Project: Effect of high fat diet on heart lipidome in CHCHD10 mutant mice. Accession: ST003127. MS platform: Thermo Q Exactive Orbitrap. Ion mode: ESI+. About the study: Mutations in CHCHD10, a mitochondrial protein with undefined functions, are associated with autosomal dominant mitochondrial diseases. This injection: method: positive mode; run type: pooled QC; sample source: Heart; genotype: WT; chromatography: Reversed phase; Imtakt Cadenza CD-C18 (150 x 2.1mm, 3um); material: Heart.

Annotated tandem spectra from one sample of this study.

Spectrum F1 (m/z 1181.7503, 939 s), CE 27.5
252.2677 8 C17H34N+
264.2679 100 C18H34N+
274.0917 10 C11H16NO7+
282.2784 13 C18H36NO+
530.5294 5
548.5397 14
Best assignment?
The ion is C59H109N2O21+. Class: Sphingolipids. (p = 0.98)

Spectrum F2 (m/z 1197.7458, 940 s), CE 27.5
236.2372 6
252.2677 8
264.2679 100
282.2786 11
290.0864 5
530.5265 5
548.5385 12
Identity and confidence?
Unassigned.

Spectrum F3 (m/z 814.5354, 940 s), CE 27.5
67.0543 7 C5H7+
79.0541 6 C6H7+
81.0699 7 C6H9+
86.0963 5 C5H12N+
91.0541 7 C7H7+
93.0698 11 C7H9+
95.0854 7 C7H11+
105.0697 6 C8H9+
107.0853 6 C8H11+
119.0852 6 C9H11+
121.1010 6 C9H13+
131.0853 6 C10H11+
184.0730 100
673.5173 22 C45H69O4+
Best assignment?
The ion is C47H77NO8P+. Class: Glycerophospholipids. (p = 0.98)

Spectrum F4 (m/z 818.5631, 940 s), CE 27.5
86.0963 5 C5H12N+
184.0730 100
185.0765 8
Identity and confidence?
Ion C47H81NO8P+, likely [M+H]+ of C47H80NO8P; structure open. Class: Glycerophospholipids. (p = 0.94)

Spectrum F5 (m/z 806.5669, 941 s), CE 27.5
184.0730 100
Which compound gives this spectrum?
[M+H]+ of PC 38:6, C46H80NO8P. (p = 0.96)

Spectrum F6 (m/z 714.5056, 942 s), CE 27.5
67.0543 12 C5H7+
69.0699 10 C5H9+
81.0698 20 C6H9+
83.0854 9 C6H11+
93.0698 5 C7H9+
95.0854 18 C7H11+
97.1011 8 C7H13+
107.0855 5 C8H11+
109.1011 10 C8H13+
111.1164 5 C8H15+
121.1008 10 C9H13+
123.1166 11 C9H15+
135.1166 10 C10H15+
137.1325 7 C10H17+
149.1317 5 C11H17+
184.0729 24
237.2210 11 C16H29O+
263.2364 6 C18H31O+
306.2778 5 C20H36NO+
573.4863 100 C37H65O4+
574.4897 5
Best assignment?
The ion is C39H73NO8P+. Class: Glycerophospholipids. (p = 0.99)

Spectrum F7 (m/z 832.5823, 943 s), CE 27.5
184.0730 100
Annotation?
Ion C48H83NO8P+, likely [M+H]+ of C48H82NO8P; structure open. Class: Glycerophospholipids. (p = 0.99)

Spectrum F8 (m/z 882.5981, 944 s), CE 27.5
86.0963 4 C5H12N+
184.0731 100
What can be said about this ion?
Ion C52H85NO8P+, likely [M+H]+ of C52H84NO8P; structure open. (p = 0.95)

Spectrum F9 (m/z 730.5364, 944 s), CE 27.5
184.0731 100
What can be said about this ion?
Fragments are those of a phosphatidylcholine. Mass fits PC 32:2, C40H76NO8P, as [M+H]+. Sum composition; the individual chains are not resolved.

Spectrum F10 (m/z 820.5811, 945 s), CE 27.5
86.0963 10 C5H12N+
162.9553 14
184.0730 100
185.0766 5
Which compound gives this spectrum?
Ion C47H83NO8P+, likely [M+H]+ of C47H82NO8P; structure open. (p = 0.94)

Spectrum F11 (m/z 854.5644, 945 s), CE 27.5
86.0963 52 C5H12N+
146.9815 92 C2H5NaO4P+
184.0731 93
649.5162 16
671.5005 100
795.4890 9
Identity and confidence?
The ion is C48H82NNaO8P+. Class: Glycerophospholipids. (p = 0.94)

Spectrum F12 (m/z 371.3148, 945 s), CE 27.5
57.0702 15 C4H9+ from *CCCC
71.0855 23 C5H11+
101.0596 28 C5H9O2+
111.0439 35 C6H7O2+
129.0544 100 C6H9O3+
147.0649 77 C6H11O4+
Best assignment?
Neutral formula C22H42O4 ([M+H]+); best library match Di(2-ethylhexyl) adipate, SMILES CCCCC(CC)COC(=O)CCCCC(=O)OCC(CC)CCCC. Compound class: Fatty Acyls.

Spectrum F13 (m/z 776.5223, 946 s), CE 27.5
67.0543 5 C5H7+
81.0698 6 C6H9+
86.0963 4 C5H12N+
93.0698 5 C7H9+
95.0854 7 C7H11+
184.0730 100
207.9977 13
339.2891 7 C21H39O3+
340.2918 5
635.5012 21
Best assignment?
The ion is C44H75NO8P+. Class: Glycerophospholipids. (p = 0.97)

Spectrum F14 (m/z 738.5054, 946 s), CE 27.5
57.0701 7 C4H9+
67.0542 20 C5H7+
69.0698 16 C5H9+
71.0855 6 C5H11+
81.0699 30 C6H9+
83.0853 17 C6H11+
91.0540 19 C7H7+
93.0696 19 C7H9+
95.0854 31 C7H11+
97.1009 14 C7H13+
105.0694 6 C8H9+
109.1011 18 C8H13+
111.1168 7 C8H15+
119.0852 19 C9H11+
120.9661 7
121.1009 25 C9H13+
123.1161 15 C9H15+
133.1008 15 C10H13+
135.1166 20 C10H15+
147.1165 7 C11H15+
155.0094 8 C3H8O5P+
164.0078 8
184.0730 100
203.1790 18 C15H23+
237.2210 7 C16H29O+
311.2573 97 C19H35O3+
597.4851 76
623.5024 20 C37H70NO4P+•
Which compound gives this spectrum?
The ion is C41H73NO8P+. Class: Glycerophospholipids. (p = 1.00)

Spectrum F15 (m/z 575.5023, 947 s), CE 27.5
55.0545 8 C4H7+
57.0702 65 C4H9+
67.0543 65 C5H7+
69.0699 35 C5H9+
71.0856 65 C5H11+
79.0541 13 C6H7+
81.0698 94 C6H9+
83.0855 55 C6H11+
85.1011 42 C6H13+
91.0539 8 C7H7+
93.0697 17 C7H9+
95.0854 100 C7H11+
97.1010 30 C7H13+
105.0006 12
107.0853 15 C8H11+
109.1011 65 C8H13+
111.1166 10 C8H15+
121.1011 17 C9H13+
123.1167 42 C9H15+
133.1008 14 C10H13+
135.1164 15 C10H15+
137.1322 15 C10H17+
147.1163 8 C11H15+
149.1320 9 C11H17+
161.1323 8 C12H17+
239.2362 13 C16H31O+
263.2366 12 C18H31O+
575.5026 79 C37H67O4+ (precursor)
Which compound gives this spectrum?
The ion is C37H67O4+. Class: Glycerolipids. (p = 1.00)

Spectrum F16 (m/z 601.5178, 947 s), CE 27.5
55.0546 17 C4H7+
57.0702 14 C4H9+
67.0543 64 C5H7+
69.0699 47 C5H9+
71.0855 13 C5H11+
79.0541 16 C6H7+
81.0698 96 C6H9+
83.0854 53 C6H11+
93.0698 27 C7H9+
95.0854 100 C7H11+
97.1010 35 C7H13+
107.0854 19 C8H11+
109.1010 56 C8H13+
111.1167 15 C8H15+
119.0854 7 C9H11+
121.1010 43 C9H13+
123.1166 31 C9H15+
133.1010 11 C10H13+
135.1166 36 C10H15+
137.1323 12 C10H17+
147.1163 8 C11H15+
149.1322 20 C11H17+
153.1272 9 C10H17O+
161.1322 8 C12H17+
163.1483 12 C12H19+
263.2362 13 C18H31O+
265.2516 18 C18H33O+
601.5178 78 C39H69O4+ (precursor)
Annotation?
The ion is C39H69O4+. Class: Glycerolipids. (p = 0.99)

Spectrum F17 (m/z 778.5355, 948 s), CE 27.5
57.0702 4 C4H9+
67.0544 8 C5H7+
69.0698 6 C5H9+
79.0540 4 C6H7+
81.0698 11 C6H9+
83.0856 6 C6H11+
86.0963 20 C5H12N+
91.0539 4 C7H7+
93.0698 6 C7H9+
95.0854 15 C7H11+
97.1012 6 C7H13+
107.0854 5 C8H11+
109.1010 7 C8H13+
119.0854 5 C9H11+
120.9659 12
121.1009 6 C9H13+
123.1167 4 C9H15+
146.9815 47 C2H5NaO4P+
184.0730 100
185.0765 12
207.9978 55 C3H8NNaO6P+
209.0015 5
571.5483 7
573.4873 9 C37H65O4+
595.4686 38
637.5074 6
719.4617 4 C39H69NaO8P+ loss of C3H9N
What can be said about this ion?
The ion is C42H78NNaO8P+. Class: Glycerophospholipids. (p = 0.97)

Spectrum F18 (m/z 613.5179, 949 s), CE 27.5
57.0702 50 C4H9+
67.0543 36 C5H7+
69.0699 17 C5H9+
71.0856 55 C5H11+
79.0541 10 C6H7+
81.0698 43 C6H9+
83.0853 30 C6H11+
85.1012 39 C6H13+
91.0540 29 C7H7+
93.0699 30 C7H9+
95.0854 56 C7H11+
97.1013 35 C7H13+
105.0697 17 C8H9+
107.0851 10 C8H11+
109.1012 36 C8H13+
119.0857 38 C9H11+
121.1008 11 C9H13+
129.0695 7 C10H9+
131.0854 7 C10H11+
133.1007 21 C10H13+
135.1160 6 C10H15+
145.1010 7 C11H13+
147.1167 9 C11H15+
157.0996 7
203.1795 10 C15H23+
327.2885 100 C20H39O3+
381.2975 8
613.5194 16 C40H69O4+ (precursor)
Which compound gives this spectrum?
The ion is C40H69O4+. Class: Glycerolipids. (p = 1.00)

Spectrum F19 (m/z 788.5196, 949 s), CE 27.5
67.0543 4 C5H7+
81.0698 6 C6H9+
86.0964 4 C5H12N+
95.0854 5 C7H11+
184.0730 100
647.5001 15
What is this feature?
The ion is C45H75NO8P+. Class: Glycerophospholipids. (p = 1.00)

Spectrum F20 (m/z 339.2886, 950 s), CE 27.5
55.0546 10 C4H7+
57.0338 21 C3H5O+
57.0703 14 C4H9+
67.0544 15 C5H7+
69.0699 34 C5H9+
71.0855 14 C5H11+
81.0698 31 C6H9+
83.0854 45 C6H11+
85.1009 8 C6H13+
93.0698 9 C7H9+
95.0854 35 C7H11+
97.0647 6 C6H9O+
97.1011 28 C7H13+
107.0853 7 C8H11+
109.1009 17 C8H13+
111.0802 7 C7H11O+
111.1165 11 C8H15+
121.1010 26 C9H13+
123.1166 7 C9H15+
125.0959 3 C8H13O+
135.1164 20 C10H15+
139.1111 5 C9H15O+
149.1322 11 C11H17+
151.1481 3 C11H19+
163.1475 3 C12H19+
247.2422 3 C18H31+ loss of C3H8O3
265.2520 7 C18H33O+ loss of C3H6O2
339.2886 100 C21H39O3+ (precursor)
Annotation?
The ion is C21H39O3+. Class: Glycerolipids. (p = 1.00)
